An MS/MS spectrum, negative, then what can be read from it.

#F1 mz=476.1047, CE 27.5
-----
108.0217 10% <C6H4O2-•>
125.0245 2%
138.0197 100% <C6H4NO3->
139.0229 3%
169.0143 3%
-----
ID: Ion C18H22NO14-, likely [M-H]- of C18H23NO14; structure open. Estimated probability 0.73.

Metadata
Source given for the study: Calliandra haematocephala
Instrument: Q Exactive
Project: Reference metabolome of Calliandra haematocephala, several tissues, redundant spectra removed
